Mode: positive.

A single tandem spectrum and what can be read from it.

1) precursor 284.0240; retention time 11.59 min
284.0242:1.000 (C13H12Cl2NO2+ (precursor)), 256.0291:0.373 (C12H12Cl2NO+ (CO lost)), 67.0544:0.150 (C5H7+), 95.0492:0.137 (C6H7O+ (C7H5Cl2NO lost)), 185.9873:0.069 (C8H6Cl2N+ (C5H6O2 lost)), 228.0341:0.066 (C11H12Cl2N+ (C2O2 lost)), 213.9822:0.052 (C9H6Cl2NO+ (C4H6O lost)), 159.9716:0.050 (C6H4Cl2N+ (C7H8O2 lost)), 187.9665:0.040 (C7H4Cl2NO+ (C6H8O lost)), 192.0574:0.037 (C11H11ClN+ (C2HClO2 lost)), 180.0210:0.036 (C9H7ClNO+ (C4H5ClO lost)), 212.0030:0.033 (C10H8Cl2N+ (C3H4O2 lost)), 69.0700:0.027 (C5H9+), 238.0186:0.025 (C12H10Cl2N+ (CH2O2 lost))

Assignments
1 (284.0240): C13H11Cl2NO2, seen as [M+H]+. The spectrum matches Procymidone, CC12CC1(C)C(=O)N(c1cc(Cl)cc(Cl)c1)C2=O (MSI level 2). Belongs to Benzenoids / Benzene and substituted derivatives.
